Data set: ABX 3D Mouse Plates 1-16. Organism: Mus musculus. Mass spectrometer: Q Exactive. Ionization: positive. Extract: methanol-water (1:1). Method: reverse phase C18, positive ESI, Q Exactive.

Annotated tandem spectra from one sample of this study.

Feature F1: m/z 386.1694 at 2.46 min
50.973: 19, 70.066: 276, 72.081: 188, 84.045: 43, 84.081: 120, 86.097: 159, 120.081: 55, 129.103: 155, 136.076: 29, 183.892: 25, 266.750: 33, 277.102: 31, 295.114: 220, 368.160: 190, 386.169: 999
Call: Ion C21H25FN3OS+; neutral C21H24FN3OS, RDBE 11; structure open.
Peak formulas, by exact mass: 70.066: C4H8N+; 72.081: C4H10N+; 84.045: C4H6NO+; 84.081: C5H10N+; 86.097: C5H12N+; 129.103: C6H13N2O+; 136.076: C8H10NO+; 277.102: C19H14FO+ loss of C2H11N3S; 368.160: C21H23FN3S+ loss of H2O; 386.169: precursor

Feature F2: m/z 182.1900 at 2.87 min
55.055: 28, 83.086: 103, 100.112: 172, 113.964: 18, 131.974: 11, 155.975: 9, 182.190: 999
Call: The ion is C12H24N+.
Peak formulas, by exact mass: 55.055: C4H7+ loss of C8H17N; 83.086: C6H11+ loss of C6H13N; 100.112: C6H14N+ loss of C6H10; 182.190: precursor

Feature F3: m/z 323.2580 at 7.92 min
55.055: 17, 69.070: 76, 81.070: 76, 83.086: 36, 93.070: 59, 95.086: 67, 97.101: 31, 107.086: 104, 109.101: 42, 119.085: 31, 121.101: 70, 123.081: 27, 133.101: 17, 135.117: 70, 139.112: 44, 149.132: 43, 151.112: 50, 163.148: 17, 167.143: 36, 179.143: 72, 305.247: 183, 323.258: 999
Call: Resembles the [M+H]+ spectrum of FA 18:3;O (m/z 295.2268); the precursor differs by +C2H4. Likely C20H34O3, observed as [M+H]+. The link is tentative.
Peak formulas, by exact mass: 55.055: C4H7+; 69.070: C5H9+; 81.070: C6H9+; 83.086: C6H11+; 93.070: C7H9+; 95.086: C7H11+; 97.101: C7H13+; 107.086: C8H11+; 109.101: C8H13+; 119.085: C9H11+; 121.101: C9H13+; 123.081: C8H11O+; 133.101: C10H13+ loss of C10H22O3; 135.117: C10H15+ loss of C10H20O3; 139.112: C9H15O+ loss of C11H20O2; 149.132: C11H17+ loss of C9H18O3; 151.112: C10H15O+ loss of C10H20O2; 163.148: C12H19+ loss of C8H16O3; 179.143: C12H19O+ loss of C8H16O2; 305.247: C20H33O2+ loss of H2O; 323.258: precursor

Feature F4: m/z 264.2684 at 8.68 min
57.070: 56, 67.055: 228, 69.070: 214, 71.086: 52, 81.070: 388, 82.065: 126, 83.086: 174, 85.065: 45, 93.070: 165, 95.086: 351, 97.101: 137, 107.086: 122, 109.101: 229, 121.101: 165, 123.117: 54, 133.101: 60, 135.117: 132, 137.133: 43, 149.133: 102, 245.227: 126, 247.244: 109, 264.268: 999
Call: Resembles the [M+H-H2O]+ spectrum of FA 18:1 (m/z 265.2526); the precursor differs by +HN -O. That gives C18H34N+. Probably O replaced by NH (such as acid to amide); the site is not known. The scaffold is a hypothesis.
Peak formulas, by exact mass: 57.070: C4H9+; 67.055: C5H7+ loss of C13H27N; 69.070: C5H9+ loss of C13H25N; 71.086: C5H11+ loss of C13H23N; 81.070: C6H9+ loss of C12H25N; 82.065: C5H8N+ loss of C13H26; 83.086: C6H11+ loss of C12H23N; 93.070: C7H9+ loss of C11H25N; 95.086: C7H11+ loss of C11H23N; 97.101: C7H13+ loss of C11H21N; 107.086: C8H11+ loss of C10H23N; 109.101: C8H13+ loss of C10H21N; 121.101: C9H13+ loss of C9H21N; 123.117: C9H15+ loss of C9H19N; 135.117: C10H15+ loss of C8H19N; 137.133: C10H17+ loss of C8H17N; 149.133: C11H17+ loss of C7H17N; 264.268: precursor

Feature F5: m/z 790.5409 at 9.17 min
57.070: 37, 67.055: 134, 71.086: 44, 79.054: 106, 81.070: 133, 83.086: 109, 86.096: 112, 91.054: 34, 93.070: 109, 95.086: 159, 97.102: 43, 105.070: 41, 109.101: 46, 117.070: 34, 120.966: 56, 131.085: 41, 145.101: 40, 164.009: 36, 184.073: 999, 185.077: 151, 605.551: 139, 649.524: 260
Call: The ion is C45H77NO8P+. Class: Glycerophospholipids.
Peak formulas, by exact mass: 67.055: C5H7+; 71.086: C5H11+; 79.054: C6H7+; 81.070: C6H9+; 83.086: C6H11+; 86.096: C5H12N+; 93.070: C7H9+; 95.086: C7H11+; 97.102: C7H13+; 105.070: C8H9+; 109.101: C8H13+; 131.085: C10H11+; 145.101: C11H13+; 184.073: C5H15NO4P+; 605.551: C39H73O4+ loss of C6H4NO4P

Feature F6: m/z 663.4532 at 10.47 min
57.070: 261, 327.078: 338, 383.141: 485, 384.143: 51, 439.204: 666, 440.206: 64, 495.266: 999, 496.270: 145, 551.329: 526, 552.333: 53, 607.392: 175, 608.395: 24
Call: The ion is C42H64O4P+. Class: Organic phosphoric acids and derivatives.
Peak formulas, by exact mass: 57.070: C4H9+; 327.078: C18H16O4P+; 383.141: C22H24O4P+; 439.204: C26H32O4P+; 495.266: C30H40O4P+ loss of C12H24; 551.329: C34H48O4P+ loss of C8H16; 607.392: C38H56O4P+ loss of C4H8
